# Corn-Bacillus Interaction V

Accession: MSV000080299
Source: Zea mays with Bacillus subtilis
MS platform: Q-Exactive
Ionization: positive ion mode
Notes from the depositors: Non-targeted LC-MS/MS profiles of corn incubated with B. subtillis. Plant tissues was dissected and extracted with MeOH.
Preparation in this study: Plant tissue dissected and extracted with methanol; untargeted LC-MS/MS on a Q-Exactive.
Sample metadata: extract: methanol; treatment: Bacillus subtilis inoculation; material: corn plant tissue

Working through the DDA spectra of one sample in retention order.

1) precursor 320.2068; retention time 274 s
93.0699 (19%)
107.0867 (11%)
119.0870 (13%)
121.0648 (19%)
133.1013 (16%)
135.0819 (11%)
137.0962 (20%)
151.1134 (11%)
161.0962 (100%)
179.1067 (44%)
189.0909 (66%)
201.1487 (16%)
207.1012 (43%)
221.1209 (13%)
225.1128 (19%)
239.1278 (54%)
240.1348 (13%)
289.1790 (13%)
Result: C15H30NO6+; most likely C15H26O6 as [M+NH4]+. No structure assigned. Confidence 0.98.
Peak assignments: 240.1348: C13H20O4+•; 239.1278: C13H19O4+ loss of C2H11NO2; 225.1128: C12H17O4+ loss of C3H13NO2; 207.1012: C12H15O3+; 201.1487: C11H21O3+; 189.0909: C12H13O2+; 161.0962: C11H13O+; 137.0962: C9H13O+; 133.1013: C10H13+; 121.0648: C8H9O+; 93.0699: C7H9+

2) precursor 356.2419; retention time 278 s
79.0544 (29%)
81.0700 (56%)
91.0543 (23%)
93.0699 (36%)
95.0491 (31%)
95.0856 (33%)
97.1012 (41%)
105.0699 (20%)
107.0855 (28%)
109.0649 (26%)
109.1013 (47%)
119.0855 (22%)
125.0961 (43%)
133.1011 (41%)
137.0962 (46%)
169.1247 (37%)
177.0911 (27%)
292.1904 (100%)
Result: Ion formula C19H34NO5+; adduct and structure open. Confidence 0.99.
Peak assignments: 292.1904: C17H26NO3+ loss of C2H8O2; 177.0911: C11H13O2+; 137.0962: C9H13O+; 133.1011: C10H13+; 125.0961: C8H13O+; 119.0855: C9H11+; 109.1013: C8H13+; 109.0649: C7H9O+; 107.0855: C8H11+; 105.0699: C8H9+; 97.1012: C7H13+; 95.0856: C7H11+; 95.0491: C6H7O+; 93.0699: C7H9+; 91.0543: C7H7+; 81.0700: C6H9+; 79.0544: C6H7+

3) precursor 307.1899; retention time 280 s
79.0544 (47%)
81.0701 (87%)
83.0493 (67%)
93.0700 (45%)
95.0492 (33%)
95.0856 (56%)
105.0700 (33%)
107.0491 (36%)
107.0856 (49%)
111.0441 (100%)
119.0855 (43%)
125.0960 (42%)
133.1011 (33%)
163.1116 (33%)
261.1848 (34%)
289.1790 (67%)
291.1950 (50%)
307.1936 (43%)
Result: Ion formula C18H27O4+; adduct and structure open. Confidence 0.99.
Peak assignments: 307.1936: C18H27O4+ precursor; 289.1790: C18H25O3+ loss of H2O; 261.1848: C17H25O2+ loss of CH2O2; 163.1116: C11H15O+; 133.1011: C10H13+; 125.0960: C8H13O+; 119.0855: C9H11+; 111.0441: C6H7O2+; 107.0856: C8H11+; 107.0491: C7H7O+; 105.0700: C8H9+; 95.0856: C7H11+; 95.0492: C6H7O+; 93.0700: C7H9+; 83.0493: C5H7O+; 81.0701: C6H9+; 79.0544: C6H7+

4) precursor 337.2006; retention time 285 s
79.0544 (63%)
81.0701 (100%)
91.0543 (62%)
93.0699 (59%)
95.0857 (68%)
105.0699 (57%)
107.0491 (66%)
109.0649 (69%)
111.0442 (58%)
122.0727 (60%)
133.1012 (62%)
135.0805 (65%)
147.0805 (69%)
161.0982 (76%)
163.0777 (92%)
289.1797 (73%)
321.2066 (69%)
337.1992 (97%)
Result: Ion formula C19H29O5+; adduct and structure open. Confidence 1.00.
Peak assignments: 337.1992: C19H29O5+ precursor; 289.1797: C18H25O3+ loss of CH4O2; 147.0805: C10H11O+; 135.0805: C9H11O+; 133.1012: C10H13+; 122.0727: C8H10O+•; 111.0442: C6H7O2+; 109.0649: C7H9O+; 107.0491: C7H7O+; 105.0699: C8H9+; 95.0857: C7H11+; 93.0699: C7H9+; 91.0543: C7H7+; 81.0701: C6H9+; 79.0544: C6H7+

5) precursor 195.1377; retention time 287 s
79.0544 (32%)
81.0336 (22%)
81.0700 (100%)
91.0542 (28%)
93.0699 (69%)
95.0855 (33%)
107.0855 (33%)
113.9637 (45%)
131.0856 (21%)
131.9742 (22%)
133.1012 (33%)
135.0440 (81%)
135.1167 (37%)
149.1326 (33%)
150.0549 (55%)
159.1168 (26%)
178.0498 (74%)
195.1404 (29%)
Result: Ion formula C12H19O2+; adduct and structure open. Possibly formed in the source. Confidence 1.00.
Peak assignments: 159.1168: C12H15+ loss of 2 H2O; 149.1326: C11H17+ loss of CH2O2; 135.1167: C10H15+ loss of C2H4O2; 133.1012: C10H13+ loss of C2H6O2; 131.0856: C10H11+ loss of C2H8O2; 107.0855: C8H11+ loss of C4H8O2; 95.0855: C7H11+; 93.0699: C7H9+; 91.0542: C7H7+; 81.0700: C6H9+; 81.0336: C5H5O+; 79.0544: C6H7+

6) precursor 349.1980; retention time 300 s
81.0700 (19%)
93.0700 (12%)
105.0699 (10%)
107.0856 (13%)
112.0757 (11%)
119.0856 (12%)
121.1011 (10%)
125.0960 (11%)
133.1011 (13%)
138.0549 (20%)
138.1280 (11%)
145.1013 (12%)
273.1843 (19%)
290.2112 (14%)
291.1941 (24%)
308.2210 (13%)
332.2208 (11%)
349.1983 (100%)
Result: C18H30NaO5+; most likely C18H30O5 as [M+Na]+. No structure assigned. Confidence 0.93.
Peak assignments: 349.1983: C18H30NaO5+ precursor; 145.1013: C11H13+; 133.1011: C10H13+; 125.0960: C8H13O+; 119.0856: C9H11+; 107.0856: C8H11+; 105.0699: C8H9+; 93.0700: C7H9+; 81.0700: C6H9+

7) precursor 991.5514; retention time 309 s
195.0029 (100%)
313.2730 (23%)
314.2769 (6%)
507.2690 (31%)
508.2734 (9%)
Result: Ion formula C44H90NaO18P2+; adduct and structure open. Likely class: Glycerophospholipids. Confidence 0.91.
Peak assignments: 313.2730: C19H37O3+; 195.0029: C3H9NaO6P+

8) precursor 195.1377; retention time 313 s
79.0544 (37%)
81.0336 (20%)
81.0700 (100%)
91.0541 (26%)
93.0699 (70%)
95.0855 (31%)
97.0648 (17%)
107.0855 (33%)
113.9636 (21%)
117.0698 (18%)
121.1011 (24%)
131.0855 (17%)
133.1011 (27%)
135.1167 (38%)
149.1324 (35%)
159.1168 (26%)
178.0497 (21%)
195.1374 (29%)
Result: Ion formula C12H19O2+; adduct and structure open. Confidence 1.00.
Peak assignments: 195.1374: C12H19O2+ precursor; 159.1168: C12H15+ loss of 2 H2O; 149.1324: C11H17+ loss of CH2O2; 135.1167: C10H15+ loss of C2H4O2; 133.1011: C10H13+ loss of C2H6O2; 131.0855: C10H11+ loss of C2H8O2; 117.0698: C9H9+ loss of C3H10O2; 107.0855: C8H11+ loss of C4H8O2; 97.0648: C6H9O+ loss of C6H10O; 95.0855: C7H11+; 93.0699: C7H9+; 91.0541: C7H7+; 81.0700: C6H9+; 81.0336: C5H5O+; 79.0544: C6H7+

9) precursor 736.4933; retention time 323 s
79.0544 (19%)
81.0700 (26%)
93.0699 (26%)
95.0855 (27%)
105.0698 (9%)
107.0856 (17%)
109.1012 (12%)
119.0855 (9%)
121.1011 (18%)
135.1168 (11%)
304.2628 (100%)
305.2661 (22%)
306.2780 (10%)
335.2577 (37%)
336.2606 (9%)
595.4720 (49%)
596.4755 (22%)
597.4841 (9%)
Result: phosphatidylethanolamine; PE 36:6; C41H70NO8P; [M+H]+.
Peak assignments: 597.4841: C39H65O4+; 595.4720: C39H63O4+; 335.2577: C21H35O3+; 306.2780: C20H36NO+; 304.2628: C20H34NO+; 135.1168: C10H15+; 119.0855: C9H11+; 109.1012: C8H13+; 107.0856: C8H11+; 105.0698: C8H9+; 95.0855: C7H11+; 93.0699: C7H9+; 81.0700: C6H9+; 79.0544: C6H7+

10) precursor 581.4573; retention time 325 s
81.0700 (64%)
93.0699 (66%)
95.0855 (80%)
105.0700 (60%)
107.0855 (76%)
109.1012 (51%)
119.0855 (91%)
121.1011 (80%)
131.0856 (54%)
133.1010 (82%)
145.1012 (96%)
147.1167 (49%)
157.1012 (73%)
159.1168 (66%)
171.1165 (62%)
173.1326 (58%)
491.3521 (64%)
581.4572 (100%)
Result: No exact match. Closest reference: DG 36:6 ([M+H-H2O]+ 595.4721), shifted by -14.0157 (-CH2). That gives C38H61O4+. Treat the relationship as a lead only.
Peak assignments: 581.4572: C38H61O4+ precursor; 173.1326: C13H17+; 171.1165: C13H15+; 159.1168: C12H15+; 157.1012: C12H13+; 147.1167: C11H15+; 145.1012: C11H13+; 133.1010: C10H13+; 131.0856: C10H11+; 119.0855: C9H11+; 109.1012: C8H13+; 107.0855: C8H11+; 105.0700: C8H9+; 95.0855: C7H11+; 93.0699: C7H9+; 81.0700: C6H9+

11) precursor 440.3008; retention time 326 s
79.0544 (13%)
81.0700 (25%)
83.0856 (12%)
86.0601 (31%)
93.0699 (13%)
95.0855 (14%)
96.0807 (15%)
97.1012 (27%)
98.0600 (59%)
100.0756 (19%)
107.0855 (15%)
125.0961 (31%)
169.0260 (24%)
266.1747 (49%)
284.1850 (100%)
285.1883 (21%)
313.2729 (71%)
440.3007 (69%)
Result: C24H42NO6+ fits the precursor and fragments; [M+H]+ of C24H41NO6. Structure not assigned.
Peak assignments: 440.3007: C24H42NO6+ precursor; 313.2729: C19H37O3+; 284.1850: C15H26NO4+; 266.1747: C15H24NO3+; 125.0961: C8H13O+; 107.0855: C8H11+; 100.0756: C5H10NO+; 98.0600: C5H8NO+; 97.1012: C7H13+; 96.0807: C6H10N+; 95.0855: C7H11+; 93.0699: C7H9+; 86.0601: C4H8NO+; 83.0856: C6H11+; 81.0700: C6H9+; 79.0544: C6H7+

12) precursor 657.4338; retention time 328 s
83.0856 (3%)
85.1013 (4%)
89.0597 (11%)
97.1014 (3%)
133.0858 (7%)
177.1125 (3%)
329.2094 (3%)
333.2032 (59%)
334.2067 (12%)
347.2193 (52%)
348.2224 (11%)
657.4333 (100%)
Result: C37H62NaO8+; most likely C37H62O8 as [M+Na]+. No structure assigned. Confidence 0.94.
Peak assignments: 657.4333: C37H62NaO8+ precursor; 347.2193: C19H32NaO4+; 333.2032: C18H30NaO4+; 97.1014: C7H13+; 85.1013: C6H13+; 83.0856: C6H11+

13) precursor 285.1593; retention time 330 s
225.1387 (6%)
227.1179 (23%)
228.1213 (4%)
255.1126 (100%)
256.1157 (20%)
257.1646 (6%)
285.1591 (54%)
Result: C17H21N2O2+; most likely C17H20N2O2 as [M+H]+. No structure assigned. Confidence 0.93.
Peak assignments: 285.1591: C17H21N2O2+ precursor; 257.1646: C16H21N2O+ loss of CO; 255.1126: C15H15N2O2+ loss of C2H6; 227.1179: C14H15N2O+ loss of C3H6O; 225.1387: C15H17N2+ loss of C2H4O2

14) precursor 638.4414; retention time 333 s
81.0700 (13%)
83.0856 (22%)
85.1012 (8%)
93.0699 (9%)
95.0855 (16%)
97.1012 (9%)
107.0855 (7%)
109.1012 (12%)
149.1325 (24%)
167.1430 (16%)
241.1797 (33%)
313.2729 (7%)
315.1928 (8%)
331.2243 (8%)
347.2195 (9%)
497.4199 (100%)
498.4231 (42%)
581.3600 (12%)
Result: Ion formula C32H65NO9P+; adduct and structure open. Likely class: Glycerophospholipids. Confidence 1.00.
Peak assignments: 497.4199: C30H57O5+; 347.2195: C21H31O4+; 315.1928: C13H32O6P+; 313.2729: C19H37O3+; 241.1797: C14H25O3+; 167.1430: C11H19O+; 149.1325: C11H17+; 109.1012: C8H13+; 107.0855: C8H11+; 97.1012: C7H13+; 95.0855: C7H11+; 93.0699: C7H9+; 85.1012: C6H13+; 83.0856: C6H11+; 81.0700: C6H9+

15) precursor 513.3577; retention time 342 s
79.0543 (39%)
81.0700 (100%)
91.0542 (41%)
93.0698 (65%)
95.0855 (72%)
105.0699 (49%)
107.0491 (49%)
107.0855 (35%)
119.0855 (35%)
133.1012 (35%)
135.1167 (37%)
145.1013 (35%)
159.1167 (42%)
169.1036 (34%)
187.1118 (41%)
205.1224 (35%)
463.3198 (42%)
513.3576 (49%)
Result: Ion formula C32H49O5+; adduct and structure open. Confidence 0.97.
Peak assignments: 513.3576: C32H49O5+ precursor; 463.3198: C31H43O3+ loss of CH6O2; 205.1224: C13H17O2+; 187.1118: C13H15O+; 159.1167: C12H15+; 145.1013: C11H13+; 135.1167: C10H15+; 133.1012: C10H13+; 119.0855: C9H11+; 107.0855: C8H11+; 107.0491: C7H7O+; 105.0699: C8H9+; 95.0855: C7H11+; 93.0698: C7H9+; 91.0542: C7H7+; 81.0700: C6H9+; 79.0543: C6H7+

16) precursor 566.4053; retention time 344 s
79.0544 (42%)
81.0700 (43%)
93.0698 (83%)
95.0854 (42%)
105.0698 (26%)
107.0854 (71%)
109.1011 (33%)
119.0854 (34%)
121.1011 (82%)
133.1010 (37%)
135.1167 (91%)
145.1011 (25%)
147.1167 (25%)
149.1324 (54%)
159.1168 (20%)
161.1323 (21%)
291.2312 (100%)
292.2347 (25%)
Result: C32H56NO7+; most likely C32H52O7 as [M+NH4]+. No structure assigned. Likely class: Fatty Acyls. Confidence 0.96.
Peak assignments: 291.2312: C19H31O2+; 161.1323: C12H17+; 159.1168: C12H15+; 149.1324: C11H17+; 147.1167: C11H15+; 145.1011: C11H13+; 135.1167: C10H15+; 133.1010: C10H13+; 119.0854: C9H11+; 109.1011: C8H13+; 107.0854: C8H11+; 105.0698: C8H9+; 95.0854: C7H11+; 93.0698: C7H9+; 81.0700: C6H9+; 79.0544: C6H7+

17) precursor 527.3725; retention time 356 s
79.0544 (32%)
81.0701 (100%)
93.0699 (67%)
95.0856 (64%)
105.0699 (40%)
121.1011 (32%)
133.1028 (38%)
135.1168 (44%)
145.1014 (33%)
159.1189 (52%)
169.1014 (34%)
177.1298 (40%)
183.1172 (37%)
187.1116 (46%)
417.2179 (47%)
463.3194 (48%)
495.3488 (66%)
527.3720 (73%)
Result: Ion formula C33H51O5+; adduct and structure open. Confidence 0.93.
Peak assignments: 527.3720: C33H51O5+ precursor; 495.3488: C32H47O4+ loss of CH4O; 463.3194: C31H43O3+ loss of C2H8O2; 187.1116: C13H15O+; 183.1172: C14H15+; 169.1014: C13H13+; 145.1014: C11H13+; 135.1168: C10H15+; 105.0699: C8H9+; 95.0856: C7H11+; 93.0699: C7H9+; 81.0701: C6H9+; 79.0544: C6H7+

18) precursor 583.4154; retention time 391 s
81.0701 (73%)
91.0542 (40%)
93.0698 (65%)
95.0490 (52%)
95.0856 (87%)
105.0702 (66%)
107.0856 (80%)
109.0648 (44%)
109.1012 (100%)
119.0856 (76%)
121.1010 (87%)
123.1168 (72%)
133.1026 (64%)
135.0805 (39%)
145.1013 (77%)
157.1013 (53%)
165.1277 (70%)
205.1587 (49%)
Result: Best ion formula, uncertain: C40H55O3+. Confidence 0.57.
Peak assignments: 205.1587: C14H21O+; 165.1277: C11H17O+; 157.1013: C12H13+; 145.1013: C11H13+; 135.0805: C9H11O+; 123.1168: C9H15+; 119.0856: C9H11+; 109.1012: C8H13+; 109.0648: C7H9O+; 107.0856: C8H11+; 105.0702: C8H9+; 95.0856: C7H11+; 95.0490: C6H7O+; 93.0698: C7H9+; 91.0542: C7H7+; 81.0701: C6H9+
Structure candidates for C40H54O3 [M+H]+, most likely first: Adonixanthin, CC(C=CC=C(C)C=CC1=C(C)CC(O)CC1(C)C)=CC=CC=C(C)C=CC=C(C)C=CC1=C(C)C(=O)C(O)CC1(C)C: 0.11; something else: 0.89

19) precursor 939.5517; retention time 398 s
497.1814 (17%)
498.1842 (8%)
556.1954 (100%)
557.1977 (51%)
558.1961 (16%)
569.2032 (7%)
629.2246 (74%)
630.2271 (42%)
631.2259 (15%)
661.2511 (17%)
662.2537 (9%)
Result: Unassigned.

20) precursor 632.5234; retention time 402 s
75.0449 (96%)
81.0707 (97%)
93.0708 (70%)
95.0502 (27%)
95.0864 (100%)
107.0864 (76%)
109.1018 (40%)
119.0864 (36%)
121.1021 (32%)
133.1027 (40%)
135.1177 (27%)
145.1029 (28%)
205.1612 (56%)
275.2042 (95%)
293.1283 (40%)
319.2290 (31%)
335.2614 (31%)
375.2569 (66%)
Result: Ion formula C39H70NO5+; adduct and structure open. Confidence 0.96.
Peak assignments: 335.2614: C24H33N+•; 319.2290: C23H29N+•; 135.1177: C10H15+; 119.0864: C9H11+; 109.1018: C8H13+; 107.0864: C8H11+; 95.0864: C7H11+; 95.0502: C6H7O+; 93.0708: C7H9+; 81.0707: C6H9+; 75.0449: C3H7O2+

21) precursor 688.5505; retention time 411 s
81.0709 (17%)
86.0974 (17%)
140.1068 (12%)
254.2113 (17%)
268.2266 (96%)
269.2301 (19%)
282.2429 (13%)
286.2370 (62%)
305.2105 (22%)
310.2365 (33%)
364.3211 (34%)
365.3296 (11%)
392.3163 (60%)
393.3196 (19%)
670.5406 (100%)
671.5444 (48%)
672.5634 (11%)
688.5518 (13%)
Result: Formula C42H73NO6 ([M+H]+), rings plus double bonds: 7. No structure assigned.
Peak assignments: 688.5518: C42H74NO6+ precursor; 670.5406: C42H72NO5+ loss of H2O; 392.3163: C24H42NO3+; 364.3211: C23H42NO2+; 310.2365: C18H32NO3+; 305.2105: C19H29O3+; 286.2370: C16H32NO3+; 282.2429: C17H32NO2+; 268.2266: C16H30NO2+; 254.2113: C15H28NO2+; 140.1068: C8H14NO+; 86.0974: C5H12N+; 81.0709: C6H9+
